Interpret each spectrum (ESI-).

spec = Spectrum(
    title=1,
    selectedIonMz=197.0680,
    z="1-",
    peaks=[(140.046,7,"C5H6N3O2- loss of C2H3NO"),(127.051,16,"C5H7N2O2- loss of C2H2N2O"),(119.016,7),(98.035,27,"C3H4N3O- loss of C4H5NO2"),(85.040,14,"C3H5N2O- loss of C4H4N2O2"),(72.045,55,"C3H6NO- loss of C4H3N3O2"),(59.013,60),(41.998,100,"CNO- loss of C6H9N3O2")]
)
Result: Level 3: C7H10N4O3 | [M-H]- | 5-Acetylamino-6-amino-3-methyluracil or isomer | CC(=O)Nc1c(N)[nH]c(=O)n(C)c1=O. Belongs to Organic nitrogen compounds > Organonitrogen compounds. tR 315 s. Collision energy 35.

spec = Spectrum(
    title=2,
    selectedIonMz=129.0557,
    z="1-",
    peaks=[(129.055,23,"C6H9O3- (precursor)"),(118.866,12),(87.008,27,"C3H3O3- loss of C3H6"),(85.029,84,"C4H5O2- loss of C2H4O"),(84.055,11),(83.050,15,"C5H7O- loss of CH2O2"),(67.019,61,"C4H3O- loss of C2H6O2"),(59.014,19,"C2H3O2- loss of C4H6O"),(57.034,100,"C3H5O- loss of C3H4O2"),(55.019,19,"C3H3O- loss of C3H6O2"),(41.998,52),(41.050,13),(41.048,13),(41.003,30,"C2HO- loss of C4H8O2")]
)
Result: Ion formula C6H9O3-; adduct and structure open. Estimated probability 1.00. tR 301 s. Collision energy 35.

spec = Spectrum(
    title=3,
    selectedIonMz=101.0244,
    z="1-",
    peaks=[(101.024,4,"C4H5O3- (precursor)"),(60.017,35),(59.013,39,"C2H3O2- loss of C2H2O"),(57.034,100,"C3H5O- loss of CO2"),(41.003,40,"C2HO- loss of C2H4O2")]
)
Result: Ion formula C4H5O3-; adduct and structure open. Possibly formed in the source. Estimated probability 1.00. tR 348 s. Collision energy 35.

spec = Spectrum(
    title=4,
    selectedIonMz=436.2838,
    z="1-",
    peaks=[(436.282,32,"C21H43NO6P- (precursor)"),(239.237,47,"C16H31O- loss of C5H12NO5P"),(196.037,70,"C5H11NO5P-"),(152.995,6,"C3H6O5P-"),(140.011,57,"C2H7NO4P-"),(78.959,100,"O3P-")]
)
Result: Ion formula C21H43NO6P-; adduct and structure open. Class: Glycerophospholipids. Estimated probability 1.00. tR 331 s. Collision energy 35.

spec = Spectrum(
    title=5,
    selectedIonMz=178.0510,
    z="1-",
    peaks=[(135.064,6),(59.013,100,"C2H3O2- loss of C7H5NO")]
)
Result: Ion formula C9H8NO3-; adduct and structure open. Estimated probability 1.00. tR 344 s. Collision energy 35.

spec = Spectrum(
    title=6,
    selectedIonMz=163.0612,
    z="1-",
    peaks=[(163.061,14,"C6H11O5- (precursor)"),(119.086,9),(118.992,5),(113.024,17,"C5H5O3- loss of CH6O2"),(101.024,62,"C4H5O3- loss of C2H6O2"),(85.029,23,"C4H5O2- loss of C2H6O3"),(83.013,26,"C4H3O2- loss of C2H8O3"),(73.029,23,"C3H5O2- loss of C3H6O3"),(71.013,62,"C3H3O2- loss of C3H8O3"),(69.034,7,"C4H5O- loss of C2H6O4"),(59.013,100,"C2H3O2- loss of C4H8O3"),(57.034,35,"C3H5O- loss of C3H6O4"),(55.019,50,"C3H3O- loss of C3H8O4"),(44.998,5,"CHO2- loss of C5H10O3"),(43.018,27,"C2H3O- loss of C4H8O4"),(41.003,21,"C2HO- loss of C4H10O4")]
)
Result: Ion formula C6H11O5-; adduct and structure open. Class: Organooxygen compounds. Estimated probability 1.00. tR 322 s. Collision energy 35.

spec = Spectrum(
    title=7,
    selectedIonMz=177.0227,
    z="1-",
    peaks=[(177.022,7,"C6H9O4S- (precursor)"),(129.019,4,"C5H5O4- loss of CH4S"),(99.998,6),(99.008,17,"C4H3O3- loss of C2H6OS"),(87.008,18,"C3H3O3- loss of C3H6OS"),(85.029,24,"C4H5O2- loss of C2H4O2S"),(83.014,4,"C4H3O2- loss of C2H6O2S"),(75.008,64,"C2H3O3- loss of C4H6OS"),(74.001,8),(72.993,21,"C2HO3- loss of C4H8OS"),(71.013,43,"C3H3O2- loss of C3H6O2S"),(59.013,100,"C2H3O2- loss of C4H6O2S"),(57.034,24,"C3H5O- loss of C3H4O3S"),(55.019,6,"C3H3O- loss of C3H6O3S"),(46.996,27,"CH3S- loss of C5H6O4"),(44.998,29,"CHO2- loss of C5H8O2S"),(43.019,4,"C2H3O- loss of C4H6O3S"),(41.003,15,"C2HO- loss of C4H8O3S")]
)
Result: Ion C6H9O4S-, likely [M-H]- of C6H10O4S; structure open. Class: Organooxygen compounds. Estimated probability 0.91. tR 294 s. Collision energy 35.
Possible structures for C6H10O4S [M-H]- (probability): 2,3-dihydroxy-5-methylthio-4-pentenoic acid, CSC=CC(O)C(O)C(=O)O (0.13) | CSCC1OC(=O)C(O)C1O (in silico) (0.10) | 3-hydroxy-5-methylsulfanyloxolane-2-carboxylic acid, CSC1CC(O)C(C(=O)O)O1 (0.04) | none of these (0.73)

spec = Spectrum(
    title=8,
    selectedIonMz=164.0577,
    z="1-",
    peaks=[(164.057,31,"C6H6N5O- (precursor)"),(149.034,6),(121.051,11,"C5H5N4- loss of HNCO"),(106.028,56,"C4H2N4-•"),(66.009,6),(59.013,12),(41.998,100,"CNO- loss of C5H6N4"),(41.014,15)]
)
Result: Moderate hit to 7-MeG, c1(N)nc(=O)c2c(ncn2C)[nH]1; C6H7N5O as [M-H]-. The formula is firmer than the structure. Class: Organoheterocyclic compounds / Imidazopyrimidines. tR 305 s. Collision energy 35.

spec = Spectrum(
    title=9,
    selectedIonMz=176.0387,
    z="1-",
    peaks=[(128.035,4,"C5H6NO3- loss of CH4S"),(98.024,17,"C4H4NO2- loss of C2H6OS"),(84.045,7,"C4H6NO- loss of C2H4O2S"),(46.996,100,"CH3S- loss of C5H7NO3")]
)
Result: N-formyl-l-methionine, C6H11NO3S, [M-H]-, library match (level 2). SMILES CSCCC(N=CO)C(=O)O. tR 351 s. Collision energy 35.

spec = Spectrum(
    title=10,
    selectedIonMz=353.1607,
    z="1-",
    peaks=[(353.159,5,"C18H25O7- (precursor)"),(177.128,100,"C12H17O- loss of C6H8O6"),(175.024,4,"C6H7O6- loss of C12H18O"),(129.019,4,"C5H5O4-"),(117.019,5,"C4H5O4-"),(113.024,46,"C5H5O3-"),(99.008,13,"C4H3O3-"),(95.013,12,"C5H3O2-"),(87.008,6,"C3H3O3-"),(85.029,26,"C4H5O2-"),(75.008,7,"C2H3O3-"),(71.013,14,"C3H3O2-"),(59.013,25,"C2H3O2-")]
)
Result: Ion C18H25O7-, likely [M-H]- of C18H26O7; structure open. Class: Organooxygen compounds. Estimated probability 0.98. tR 315 s. Collision energy 35.
Possible structures for C18H26O7 [M-H]- (probability): Propofol .beta.-Glucuronide, CC(C)c1cccc(C(C)C)c1OC1OC(C(=O)O)C(O)C(O)C1O (0.50) | CCCCCCc1ccc(OC2OC(C(=O)O)C(O)C(O)C2O)cc1 (in silico) (0.03) | none of these (0.47)

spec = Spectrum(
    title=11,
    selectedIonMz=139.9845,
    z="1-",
    peaks=[(139.984,22,"C2H6NO2S2- (precursor)"),(95.934,100),(76.022,10,"C2H6NS- loss of O2S")]
)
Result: Ion C2H6NO2S2-, likely [M-H]- of C2H7NO2S2; structure open. Estimated probability 0.92. tR 356 s. Collision energy 35.
Possible structures for C2H7NO2S2 [M-H]- (probability): Thiotaurine, NCCS(=O)(O)=S (0.44) | [hydroxysulfonothioyl(methyl)amino]methane, CN(C)S(=O)(O)=S (0.17) | none of these (0.39)

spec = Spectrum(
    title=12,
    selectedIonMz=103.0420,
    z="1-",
    peaks=[(103.040,41,"C4H7O3- (precursor)"),(57.034,100,"C3H5O- loss of CH2O2")]
)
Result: Ion formula C4H7O3-; adduct and structure open. Estimated probability 0.92. tR 339 s. Collision energy 35.

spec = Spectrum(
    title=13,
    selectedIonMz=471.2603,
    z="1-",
    peaks=[(471.259,66,"C24H39O9- (precursor)"),(295.227,75,"C18H31O3- loss of C6H8O6"),(175.024,12,"C6H7O6-"),(157.014,9,"C6H5O5-"),(129.019,8,"C5H5O4-"),(115.003,9,"C4H3O4-"),(113.024,90,"C5H5O3-"),(99.008,16,"C4H3O3-"),(95.013,20,"C5H3O2-"),(94.925,9),(92.928,18),(87.008,23,"C3H3O3-"),(85.029,90,"C4H5O2-"),(75.008,100,"C2H3O3-"),(72.993,21,"C2HO3-"),(71.013,49,"C3H3O2-"),(59.013,30,"C2H3O2-"),(57.034,16,"C3H5O-")]
)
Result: Ion C24H39O9-, likely [M-H]- of C24H40O9; structure open. Estimated probability 0.98. tR 368 s. Collision energy 35.

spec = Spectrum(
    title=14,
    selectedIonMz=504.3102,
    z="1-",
    peaks=[(504.308,5,"C25H47NO7P- (precursor)"),(279.232,100,"C18H31O2-"),(224.069,8,"C7H15NO5P-"),(78.959,6,"O3P-")]
)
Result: Ion formula C25H47NO7P-; adduct and structure open. Estimated probability 1.00. tR 325 s. Collision energy 35.

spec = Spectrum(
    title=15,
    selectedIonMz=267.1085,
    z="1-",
    peaks=[(103.040,100,"C4H7O3- loss of C6H12O5"),(73.029,11,"C3H5O2- loss of C7H14O6"),(57.034,9,"C3H5O-")]
)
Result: Ion formula C10H19O8-; adduct and structure open. Estimated probability 0.99. tR 326 s. Collision energy 35.

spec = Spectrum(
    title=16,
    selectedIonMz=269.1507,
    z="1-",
    peaks=[(269.150,11,"C13H21N2O4- (precursor)"),(207.149,13,"C12H19N2O- loss of CH2O3"),(145.061,77,"C5H9N2O3- loss of C8H12O"),(140.107,26,"C8H14NO- loss of C5H7NO3"),(128.035,14,"C5H6NO3- loss of C8H15NO"),(127.051,81,"C5H7N2O2- loss of C8H14O2"),(109.040,12,"C5H5N2O- loss of C8H16O3"),(103.040,33,"C4H7O3- loss of C9H14N2O"),(101.071,16,"C4H9N2O- loss of C9H12O3"),(84.045,9,"C4H6NO- loss of C9H15NO3"),(83.061,4,"C4H7N2- loss of C9H14O4"),(61.988,100),(59.013,10,"C2H3O2-"),(57.034,4,"C3H5O-")]
)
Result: Ion formula C13H21N2O4-; adduct and structure open. Estimated probability 0.99. tR 346 s. Collision energy 35.

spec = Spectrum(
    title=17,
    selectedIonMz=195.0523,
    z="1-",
    peaks=[(195.051,40,"C7H7N4O3- (precursor)"),(180.028,47,"C6H4N4O3-•"),(137.022,60,"C5H3N3O2-•"),(136.038,6),(116.928,9),(112.985,4),(110.035,27,"C4H4N3O- loss of C3H3NO2"),(68.995,22),(67.030,5,"C3H3N2- loss of C4H4N2O3"),(59.013,25,"C2H3O2- loss of C5H4N4O"),(41.998,100,"CNO- loss of C6H7N3O2")]
)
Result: Ion C7H7N4O3-, likely [M-H]- of C7H8N4O3; structure open. Class: Imidazopyrimidines. Estimated probability 1.00. tR 344 s. Collision energy 35.
Possible structures for C7H8N4O3 [M-H]- (probability): 1,7-dimethyluric acid, Cn1c(=O)[nH]c2[nH]c(=O)n(C)c2c1=O (0.45) | 6,8-dihydroxy-3,7-dimethylpurin-2-one, Cn1c(=O)[nH]c(=O)c2c1[nH]c(=O)n2C (0.11) | 1,3-dimethyluric acid, Cn1c(=O)c2[nH]c(=O)[nH]c2n(C)c1=O (0.10) | Cn1c(=O)n(C)c2c(=O)[nH]c(=O)[nH]c21 (0.04) | none of these (0.30)

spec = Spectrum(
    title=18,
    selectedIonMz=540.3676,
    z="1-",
    peaks=[(466.329,74,"C23H49NO6P- loss of C3H6O2"),(466.293,16,"C22H45NO7P- loss of C4H10O"),(377.245,14,"C19H38O5P- loss of C7H17NO3"),(255.232,5,"C16H31O2-"),(241.216,100,"C15H29O2-"),(224.068,11,"C7H15NO5P-"),(168.042,35,"C4H11NO4P-"),(78.959,53,"O3P-")]
)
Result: Precursor ion composition C26H55NO8P-; no structure assigned. tR 331 s. Collision energy 35.

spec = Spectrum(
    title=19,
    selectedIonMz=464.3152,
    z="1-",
    peaks=[(464.313,42,"C23H47NO6P- (precursor)"),(267.268,46,"C18H35O- loss of C5H12NO5P"),(265.252,5,"C18H33O- loss of C5H14NO5P"),(255.232,9,"C16H31O2-"),(196.037,87,"C5H11NO5P-"),(152.995,10,"C3H6O5P-"),(140.011,68,"C2H7NO4P-"),(78.959,100,"O3P-")]
)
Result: Ion formula C23H47NO6P-; adduct and structure open. Class: Glycerophospholipids. Estimated probability 1.00. tR 329 s. Collision energy 35.

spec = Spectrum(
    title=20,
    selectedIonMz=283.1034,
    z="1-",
    peaks=[(103.040,100,"C4H7O3- loss of C6H12O6"),(73.029,5,"C3H5O2-"),(71.013,6,"C3H3O2-"),(59.013,9,"C2H3O2-"),(57.034,9,"C3H5O-")]
)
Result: Ion formula C10H19O9-; adduct and structure open. Estimated probability 0.99. tR 330 s. Collision energy 35.

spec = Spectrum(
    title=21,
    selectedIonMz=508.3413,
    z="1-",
    peaks=[(508.339,8,"C25H51NO7P- (precursor)"),(283.263,100,"C18H35O2-"),(224.068,10,"C7H15NO5P-"),(78.959,6,"O3P-")]
)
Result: Ion formula C25H51NO7P-; adduct and structure open. Class: Glycerophospholipids. Estimated probability 1.00. tR 323 s. Collision energy 35.

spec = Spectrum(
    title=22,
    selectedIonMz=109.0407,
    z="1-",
    peaks=[(109.040,74,"C5H5N2O- (precursor)"),(107.025,11),(97.040,24),(81.045,100,"C4H5N2- loss of CO"),(80.038,21,"C4H4N2-•"),(68.014,54,"C3H2NO- loss of C2H3N"),(52.019,6,"C3H2N- loss of C2H3NO"),(50.003,12,"C3N- loss of C2H5NO"),(40.019,14,"C2H2N- loss of C3H3NO")]
)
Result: Ion formula C5H5N2O-; adduct and structure open. Class: Azoles. Estimated probability 1.00. tR 331 s. Collision energy 35.

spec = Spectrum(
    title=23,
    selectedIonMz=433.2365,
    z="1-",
    peaks=[(152.995,100,"C3H6O5P-"),(78.959,32,"O3P-")]
)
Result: Ion C21H38O7P-, likely [M-H]- of C21H39O7P; structure open. Class: Glycerophospholipids. Estimated probability 1.00. tR 341 s. Collision energy 35.

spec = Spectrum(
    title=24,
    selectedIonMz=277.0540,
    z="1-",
    peaks=[(130.087,5),(112.985,88,"C2F3O2- loss of C6H12O5"),(68.995,100,"CF3-")]
)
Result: Ion C8H12F3O7-, likely [M+CF3COO]- of C6H12O5; structure open. Class: Organooxygen compounds. Another ion of the same compound would help confirm this. Estimated probability 0.93. tR 324 s. Collision energy 35.

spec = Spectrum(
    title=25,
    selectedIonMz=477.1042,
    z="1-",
    peaks=[(477.104,13,"C22H21O12- (precursor)"),(301.072,78),(286.048,8),(257.082,7,"C15H13O4-"),(242.058,12,"C14H10O4-•"),(175.024,24,"C6H7O6-"),(164.011,14),(151.003,10),(125.024,7,"C6H5O3-"),(117.019,7,"C4H5O4-"),(113.024,100,"C5H5O3-"),(99.008,14,"C4H3O3-"),(95.013,20,"C5H3O2-"),(87.008,9,"C3H3O3-"),(85.029,52,"C4H5O2-"),(75.008,11,"C2H3O3-"),(71.013,15,"C3H3O2-"),(59.013,23,"C2H3O2-")]
)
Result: Ion formula C22H21O12-; adduct and structure open. Estimated probability 1.00. tR 360 s. Collision energy 35.

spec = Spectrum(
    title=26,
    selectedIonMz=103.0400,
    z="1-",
    peaks=[(103.040,40,"C4H7O3- (precursor)"),(73.029,5,"C3H5O2- loss of CH2O"),(57.034,100,"C3H5O- loss of CH2O2")]
)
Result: Ion formula C4H7O3-; adduct and structure open. Estimated probability 1.00. tR 337 s. Collision energy 35.

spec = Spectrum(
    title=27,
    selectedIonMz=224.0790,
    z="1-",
    peaks=[(224.078,35,"C8H10N5O3- (precursor)"),(162.042,14,"C6H4N5O- from *Cn1cnc2c(=O)[nH]c(N)nc21"),(150.041,42,"C5H4N5O- from *n1cnc2c(=O)[nH]c(N)nc21"),(149.034,11,"C5H3N5O-•"),(135.031,8,"C5H3N4O- loss of C3H7NO2"),(133.015,23),(120.020,18),(119.036,50,"C5H3N4- loss of C3H7NO3"),(108.020,14,"C4H2N3O- loss of C4H8N2O2"),(106.028,29,"C4H2N4-•"),(92.025,100,"C4H2N3- loss of C4H8N2O3"),(67.030,15,"C3H3N2- loss of C5H7N3O3"),(66.009,21),(65.998,10,"C3NO- loss of C5H10N4O2"),(65.014,24,"C3HN2- loss of C5H9N3O3"),(61.988,10),(60.017,10),(59.013,25,"C2H3O2- loss of C6H7N5O")]
)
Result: Acyclovir, C8H11N5O3, [M-H]-, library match (level 2). SMILES Nc1nc2c(ncn2COCCO)c(=O)[nH]1. tR 341 s. Collision energy 35.

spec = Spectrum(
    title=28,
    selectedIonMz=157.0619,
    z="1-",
    peaks=[(114.934,9),(114.030,11),(109.040,85,"C5H5N2O- loss of CH4O2"),(107.025,5,"C5H3N2O- loss of CH6O2"),(97.931,6),(97.040,5,"C4H5N2O- loss of C2H4O2"),(97.004,20,"C3HN2O2- loss of C3H8O"),(81.045,15,"C4H5N2- loss of C2H4O3"),(71.025,5,"C2H3N2O- loss of C4H6O2"),(67.030,26,"C3H3N2- loss of C3H6O3"),(59.013,100,"C2H3O2- loss of C4H6N2O"),(41.998,99,"CNO- loss of C5H9NO2"),(40.019,5,"C2H2N- loss of C4H7NO3")]
)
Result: Ion C6H9N2O3-, likely [M-H]- of C6H10N2O3; structure open. Estimated probability 0.98. tR 318 s. Collision energy 35.
Possible structures for C6H10N2O3 [M-H]- (probability): 1-(1H-imidazol-4-yl)propane-1,2,3-triol, OCC(O)C(O)c1c[nH]cn1 (0.48) | 1-(1H-pyrazol-4-yl)propane-1,2,3-triol, OCC(O)C(O)c1cn[nH]c1 (0.04) | none of these (0.48)

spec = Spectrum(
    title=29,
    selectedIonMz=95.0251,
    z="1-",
    peaks=[(95.025,89,"C4H3N2O- (precursor)"),(79.957,10),(76.970,19),(67.030,100,"C3H3N2- loss of CO"),(50.003,8,"C3N- loss of CH3NO"),(40.019,32,"C2H2N- loss of C2HNO")]
)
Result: Ion C4H3N2O-, likely [M-H]- of C4H4N2O; structure open. Estimated probability 0.99. tR 302 s. Collision energy 35.
Possible structures for C4H4N2O [M-H]- (probability): 1H-imidazole-5-carbaldehyde, O=Cc1cnc[nH]1 (0.24) | 2-Hydroxypyrazine, O=c1cncc[nH]1 (0.03) | none of these (0.73)

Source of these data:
Organism or sample type: Homo sapiens
MS platform: Thermo Orbitrap Fusion Lumos Tribrid
Method: HILIC negative
Time: day 28 after CAR T infusion
Clinical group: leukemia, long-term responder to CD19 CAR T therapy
Material: bone marrow serum
Treatment: CD19 CAR T cell therapy
This injection: outcome: Long-term responders
Project: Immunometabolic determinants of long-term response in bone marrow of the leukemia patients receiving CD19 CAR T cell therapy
